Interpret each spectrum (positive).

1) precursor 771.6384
**++++ 50-100%** 771.6318 [precursor], 630.6128
**+++ 15-50%** 612.6058 [C42H78NO+ (loss of C2H10NO5P)]
**++ 4-15%** 753.6277 [C44H86N2O5P+ (loss of H2O)], 710.5967, 262.2521 [C18H32N+], 184.0764 [C12H10NO+]
**+ 0-4%** 669.2265
What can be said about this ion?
The ion is C44H88N2O6P+. Likely class: Organic phosphoric acids and derivatives. Confidence 0.97. Retention 7.9 min.

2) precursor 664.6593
**++++ 50-100%** 646.6491 [C43H84NO2+ (loss of H2O)]
**+++ 15-50%** 664.6600 [precursor], 278.2847 [C19H36N+]
**++ 4-15%** 628.6378 [C43H82NO+ (loss of 2 H2O)], 296.2951 [C19H38NO+], 264.2684 [C18H34N+]
**+ 0-4%** 616.6378, 266.2837
Annotation?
C43H86NO3+; most likely C43H85NO3 as [M+H]+. No structure assigned. Likely class: Sphingolipids. Confidence 0.99. Retention 9.1 min.

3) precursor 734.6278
**++++ 50-100%** 734.6296 [precursor]
**+++ 15-50%** 437.3622 [C27H49O4+], 435.3484 [C27H47O4+]
**++ 4-15%** 717.6016 [C45H81O6+ (loss of NH3)], 601.5162 [C39H69O4+ (loss of C6H15NO2)], 575.5054 [C37H67O4+ (loss of C8H17NO2)], 573.4820, 547.4700 [C35H63O4+ (loss of C10H21NO2)], 461.3610 [C29H49O4+], 439.3766 [C27H51O4+]
**+ 0-4%** 489.3898, 463.3787 [C29H51O4+], 361.3154, 184.0718
What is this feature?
triacylglycerol; TG 42:3; C45H80O6; [M+NH4]+. Retention 9.1 min.

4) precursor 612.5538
**++++ 50-100%** 577.5182 [C37H69O4+ (loss of H2O + NH3)]
**+++ 15-50%** 339.2892 [C21H39O3+], 313.2739 [C19H37O3+]
**++ 4-15%** 612.5539 [precursor]
**+ 0-4%** 595.5287
What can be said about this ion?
C37H74NO5+; most likely C37H70O5 as [M+NH4]+. No structure assigned. Likely class: Glycerolipids. Confidence 0.97. Retention 8.1 min.

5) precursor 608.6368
**++++ 50-100%** 608.6340 [precursor]
**+++ 15-50%** 590.6261 [C40H80NO+ (loss of H2O)], 268.2997 [C18H38N+]
**++ 4-15%** 340.3578 [C22H46NO+], 286.3142
**+ 0-4%** 606.6855, 309.2848, 288.7896, 268.3221, 254.2854 [C17H36N+], 149.0265, 109.0967
Identity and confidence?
C40H82NO2+; most likely C40H81NO2 as [M+H]+. No structure assigned. Likely class: Fatty Acyls. Confidence 0.99. Retention 9.0 min.
Chance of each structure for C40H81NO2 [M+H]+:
- N-[(2S,3R)-3-hydroxyoctadecan-2-yl]docosanamide, CCCCCCCCCCCCCCCCCCCCCC(=O)NC(C)C(O)CCCCCCCCCCCCCCC (0.30)
- CCCCCCCCCCCCCCCCCCCCCC(=O)NC(CO)CCCCCCCCCCCCCCCC (in silico) (0.05)
- something else (0.65)

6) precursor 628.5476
**++++ 50-100%** 628.5494 [precursor], 411.3469 [C25H47O4+]
**+++ 15-50%** 593.5498, 495.4397 [C31H59O4+ (loss of C6H15NO2)], 467.4048, 439.3877, 383.3146 [C23H43O4+], 355.2889
**++ 4-15%** 551.5103, 445.1203, 371.1077, 355.0701, 267.0010, 183.1740 [C12H23O+]
Which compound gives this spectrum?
Lipid: TG 34:0 (C37H70O6, [M+NH4]+). Sum composition; the individual chains are not resolved. Retention 8.3 min.

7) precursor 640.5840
**++++ 50-100%** 605.5496 [C39H73O4+ (loss of H2O + NH3)]
**+++ 15-50%** 640.5834 [precursor], 341.3047 [C21H41O3+], 339.2880 [C21H39O3+]
**++ 4-15%** 623.5645 [C39H75O5+ (loss of NH3)]
Annotation?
C39H78NO5+; most likely C39H74O5 as [M+NH4]+. No structure assigned. Likely class: Glycerolipids. Confidence 1.00. Retention 8.5 min.

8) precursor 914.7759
**++++ 50-100%** 914.7706 [precursor], 879.7433 [C57H99O6+ (loss of H2O + NH3)]
**++ 4-15%** 897.7386, 617.5222, 617.4961, 616.5054, 615.4899 [C38H65NO5+•], 601.5176, 599.5032, 597.4948
**+ 0-4%** 896.7390, 618.5001, 614.4811, 603.5369
Best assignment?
Level 3: C57H100O7 | [M+NH4]+ | TG 54:5;O or isomer. (triacylglycerol). Retention 9.2 min.

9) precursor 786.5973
**++++ 50-100%** 786.5973 [precursor]
**+++ 15-50%** 184.0734 [C5H15NO4P+]
**+ 0-4%** 784.0423, 783.8615, 769.6273, 599.5049, 597.4866, 524.3815, 491.4113 [C31H55O4+], 489.3930 [C31H53O4+]
Annotation?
Lipid: PC 36:2 (C44H84NO8P, [M+H]+). Retention 9.1 min.

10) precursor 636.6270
**++++ 50-100%** 618.6151 [C41H80NO2+ (loss of H2O)]
**+++ 15-50%** 636.6242 [precursor], 278.2842 [C19H36N+], 264.2684 [C18H34N+]
**++ 4-15%** 600.6058 [C41H78NO+ (loss of 2 H2O)]
**+ 0-4%** 588.6011, 296.2918, 282.2793, 266.2820, 252.2698
Annotation?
The ion is C41H82NO3+. Likely class: Sphingolipids. Confidence 1.00. Retention 8.7 min.

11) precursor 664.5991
**++++ 50-100%** 369.3505 [C27H45+]
**+++ 15-50%** 647.5620, 295.2234
**++ 4-15%** 662.4302, 608.3909, 496.2636, 384.3326, 383.3397, 367.3378 [C27H43+], 296.2266
**+ 0-4%** 647.5321, 495.2547, 380.2700, 147.1158
What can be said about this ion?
The ion is C45H78NO2+. Likely class: Steroids and steroid derivatives. Confidence 1.00. Retention 9.4 min.

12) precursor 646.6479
**++++ 50-100%** 646.6477 [precursor]
**+++ 15-50%** 278.2851 [C19H36N+]
**++ 4-15%** 628.6389 [C43H82NO+ (loss of H2O)], 296.2946 [C19H38NO+], 264.2690 [C18H34N+]
**+ 0-4%** 616.6419 [C42H82NO+ (loss of CH2O)], 463.3915, 391.2873, 370.3546, 310.3021, 292.3026, 282.2792 [C18H36NO+], 266.2881, 252.2659
Annotation?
The ion is C43H84NO2+. Likely class: Sphingolipids. Confidence 0.99. Retention 9.1 min.

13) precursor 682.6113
**++++ 50-100%** 369.3509 [C27H45+]
**+++ 15-50%** 647.5754 [C45H75O2+ (loss of H2O + NH3)], 367.3357 [C27H43+]
**++ 4-15%** 682.6066 [precursor]
**+ 0-4%** 665.4586, 279.2333, 161.1321
Annotation?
The ion is C45H80NO3+. Likely class: Steroids and steroid derivatives. Confidence 1.00. Retention 9.3 min.

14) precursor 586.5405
**++++ 50-100%** 551.5031 [C35H67O4+ (loss of H2O + NH3)], 313.2730 [C19H37O3+]
**+++ 15-50%** 586.5370 [precursor]
**+ 0-4%** 569.5323, 569.5031, 312.2786, 257.2489, 239.2432
What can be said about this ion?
Fragments are those of a diacylglycerol. Mass fits DG 16:0_16:0, C35H68O5, as [M+NH4]+. Retention 8.0 min.

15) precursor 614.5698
**++++ 50-100%** 579.5323 [C37H71O4+ (loss of H2O + NH3)]
**++ 4-15%** 614.5688 [precursor], 341.3055 [C21H41O3+], 313.2755 [C19H37O3+]
What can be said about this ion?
Tentative composition C37H76NO5+. Retention 8.5 min.

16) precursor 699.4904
**++++ 50-100%** 699.4931 [precursor]
**+++ 15-50%** 601.5165 [C37H70NaO4+ (loss of H3PO4)], 579.5360 [C35H72NaO4+ (loss of C2HO4P)]
**++ 4-15%** 686.6544, 686.6188
**+ 0-4%** 643.4669, 601.4859, 369.3512, 222.0914, 120.9667
Which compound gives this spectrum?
C37H73NaO8P+; most likely C37H73O8P as [M+Na]+. No structure assigned. Likely class: Glycerophospholipids. Confidence 0.97. Retention 9.1 min.

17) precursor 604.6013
**++++ 50-100%** 604.6028 [precursor]
**+++ 15-50%** 264.2682 [C18H34N+]
**++ 4-15%** 586.5889 [C40H76NO+ (loss of H2O)], 282.2818, 252.2680 [C17H34N+], 236.2364 [C16H30N+]
**+ 0-4%** 574.6070, 574.5792, 268.2604, 250.2623, 250.2512, 214.2471
Identity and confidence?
The ion is C40H78NO2+. Likely class: Sphingolipids. Confidence 1.00. Retention 8.5 min.

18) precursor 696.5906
**++++ 50-100%** 369.3509 [C27H45+]
**+++ 15-50%** 696.5874 [precursor]
**++ 4-15%** 679.5801, 581.5394, 459.3779, 311.2242 [C21H29NO+•], 293.2119 [C18H29O3+]
**+ 0-4%** 417.3727, 243.2115, 215.1742, 203.1820, 175.1514, 161.1324, 147.1175
Identity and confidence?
C45H78NO4+; most likely C45H74O4 as [M+NH4]+. No structure assigned. Likely class: Steroids and steroid derivatives. Confidence 0.94. Retention 8.9 min.

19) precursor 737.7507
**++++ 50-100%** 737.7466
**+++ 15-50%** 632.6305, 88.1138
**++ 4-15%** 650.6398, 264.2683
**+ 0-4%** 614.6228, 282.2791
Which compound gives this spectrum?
No confident match or formula. Retention 9.0 min.

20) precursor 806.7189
**++++ 50-100%** 577.5170 [C37H69O4+], 575.5038 [C37H67O4+], 495.4407 [C31H59O4+], 184.0740 [C9H12O4+•]
**+++ 15-50%** 789.6519, 623.5068, 603.5355 [C39H71O4+], 549.4769 [C34H63NO4+•], 88.1127 [C5H14N+]
**++ 4-15%** 789.6174, 721.4874, 603.5137, 521.4441 [C32H59NO4+•], 415.2724
Best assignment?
Level 4: C50H96NO6+. Retention 9.3 min.

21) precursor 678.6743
**++++ 50-100%** 660.6636 [C44H86NO2+ (loss of H2O)]
**+++ 15-50%** 678.6820 [precursor], 292.3005 [C20H38N+]
**++ 4-15%** 642.6592 [C44H84NO+ (loss of 2 H2O)], 278.2853 [C19H36N+], 264.2694 [C18H34N+]
**+ 0-4%** 661.5431, 630.6586, 369.3499, 310.3082, 296.2968, 280.3029
Which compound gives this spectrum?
C44H88NO3+; most likely C44H87NO3 as [M+H]+. No structure assigned. Likely class: Sphingolipids. Confidence 0.95. Retention 9.3 min.

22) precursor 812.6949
**++++ 50-100%** 794.6839 [C48H92NO7+ (loss of H2O)]
**+++ 15-50%** 812.6935 [precursor], 632.6317 [C42H82NO2+ (loss of C6H12O6)], 264.2682 [C18H34N+]
**++ 4-15%** 650.6417 [C42H84NO3+ (loss of C6H10O5)], 614.6212 [C42H80NO+ (loss of C6H14O7)]
**+ 0-4%** 616.6370, 602.6216, 282.2788
What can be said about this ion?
The ion is C48H94NO8+. Likely class: Sphingolipids. Confidence 1.00. Retention 8.4 min.

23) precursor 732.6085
**++++ 50-100%** 732.6116 [precursor]
**+++ 15-50%** 435.3465 [C27H47O4+]
**++ 4-15%** 715.5870 [C45H79O6+ (loss of NH3)], 599.5062 [C39H67O4+ (loss of C6H15NO2)], 573.4822, 437.3611 [C27H49O4+], 433.3283, 184.0729
**+ 0-4%** 697.5753 [C45H77O5+ (loss of H2O + NH3)], 664.4663, 599.5384 [C40H71O3+ (loss of C5H11NO3)], 461.3594, 435.3693 [C24H51O6+], 337.2650
Identity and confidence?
[M+NH4]+ of TG 42:4, C45H78O6 (rule-based lipid annotation). Retention 8.8 min.

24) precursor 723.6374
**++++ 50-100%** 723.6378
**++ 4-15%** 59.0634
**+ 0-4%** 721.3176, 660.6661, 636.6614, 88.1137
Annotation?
No annotation. Retention 9.4 min.

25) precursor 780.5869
**++++ 50-100%** 780.5845 [precursor]
**+++ 15-50%** 389.3049 [C25H41O3+]
**++ 4-15%** 639.5699 [C43H75O3+ (loss of C2H8NO4P)], 639.5469 [C39H76O4P+ (loss of C6H7NO3)], 392.2836
**+ 0-4%** 639.6046 [C44H79O2+ (loss of CH4NO5P)], 575.5022, 392.3001, 294.3069, 184.0779, 81.0728
Best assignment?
The ion is C45H83NO7P+. Likely class: Glycerophospholipids. Confidence 0.98. Retention 7.7 min.

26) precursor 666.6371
**++++ 50-100%** 648.6251 [C42H82NO3+ (loss of H2O)]
**+++ 15-50%** 666.6381 [precursor], 630.6188 [C42H80NO2+ (loss of 2 H2O)], 264.2681 [C18H34N+]
**++ 4-15%** 631.5729, 618.6165 [C41H80NO2+ (loss of CH4O2)], 252.2684 [C17H34N+]
**+ 0-4%** 382.3698, 369.3472, 282.2905, 282.2793
What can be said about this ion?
Lipid Cer 42:1;O3 (C42H83NO4, [M+H]+); chains and positions are not fixed. Confidence 0.98. Retention 8.7 min.

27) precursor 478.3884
**++++ 50-100%** 88.1131 [C5H14N+]
**+++ 15-50%** 478.3890 [precursor]
**++ 4-15%** 371.1031
**+ 0-4%** 418.3432
Identity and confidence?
The ion is C29H52NO4+. Confidence 0.97. Retention 7.6 min.

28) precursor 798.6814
**++++ 50-100%** 780.6685 [C47H90NO7+ (loss of H2O)], 391.2829 [C24H39O4+]
**+++ 15-50%** 798.6711, 618.6142 [C45H78+•], 600.6063 [C41H78NO+ (loss of C6H14O7)], 264.2691 [C18H34N+]
**++ 4-15%** 636.6281 [C41H82NO3+ (loss of C6H10O5)], 279.1597 [C16H23O4+], 184.0738, 149.0230 [C8H5O3+]
**+ 0-4%** 588.6071, 261.1496, 250.2513, 167.0323
Identity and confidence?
C47H92NO8+; most likely C47H91NO8 as [M+H]+. No structure assigned. Confidence 0.98. Retention 8.2 min.

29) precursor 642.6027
**++++ 50-100%** 607.5624 [C39H75O4+ (loss of H2O + NH3)]
**+++ 15-50%** 341.3041 [C21H41O3+]
**++ 4-15%** 642.6038 [precursor]
Annotation?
DG 18:0_18:0, C39H76O5, [M+NH4]+; diacylglycerol by its class-specific fragments. Retention 8.9 min.

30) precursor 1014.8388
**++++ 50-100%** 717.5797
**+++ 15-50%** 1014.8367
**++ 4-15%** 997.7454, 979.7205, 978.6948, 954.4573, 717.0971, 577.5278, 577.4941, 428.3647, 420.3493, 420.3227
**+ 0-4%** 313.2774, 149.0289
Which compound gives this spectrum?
Unknown. Retention 8.1 min.

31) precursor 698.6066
**++++ 50-100%** 369.3512 [C27H45+]
**+++ 15-50%** 698.6040 [precursor]
**++ 4-15%** 663.5646, 295.2261 [C18H31O3+]
**+ 0-4%** 680.5956, 277.2148, 257.2299, 243.2104, 233.2261, 161.1330, 147.1171, 135.1180
Best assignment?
C45H80NO4+; most likely C45H76O4 as [M+NH4]+. No structure assigned. Likely class: Steroids and steroid derivatives. Confidence 0.99. Retention 8.6 min.

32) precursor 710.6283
**++++ 50-100%** 710.6336 [precursor]
**+++ 15-50%** 577.5170 [C37H69O4+ (loss of C6H15NO2)], 437.3630 [C27H49O4+], 411.3465 [C25H47O4+]
**+ 0-4%** 692.6966, 669.2441, 605.5511 [C39H73O4+ (loss of C4H11NO2)], 549.5069, 549.4790, 523.4682, 465.3903, 439.3760 [C27H51O4+], 409.3283, 369.3501 [C27H45+]
Annotation?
Level 3: TG 40:1 | C43H80O6 | [M+NH4]+. Retention 9.3 min.

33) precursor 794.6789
**++++ 50-100%** 794.6849 [precursor]
**+++ 15-50%** 264.2688 [C18H34N+]
**++ 4-15%** 614.6209 [C42H80NO+ (loss of C6H12O6)], 184.0731 [C9H12O4+•]
**+ 0-4%** 759.6455 [C48H87O6+ (loss of H2O + NH3)], 632.6299 [C46H80+•], 616.6379 [C42H82NO+ (loss of C6H10O6)], 602.6307, 577.5240, 503.4128, 495.3766, 444.3306 [C24H46NO6+], 282.2781 [C18H36NO+], 252.2690 [C17H34N+]
Best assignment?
C48H92NO7+; most likely C48H93NO8 as [M+H-H2O]+. No structure assigned. Confidence 0.95. Retention 8.4 min.

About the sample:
Organism: Homo sapiens
This injection: material: plasma; time: visit 4; clinical group: metabolic syndrome
Project: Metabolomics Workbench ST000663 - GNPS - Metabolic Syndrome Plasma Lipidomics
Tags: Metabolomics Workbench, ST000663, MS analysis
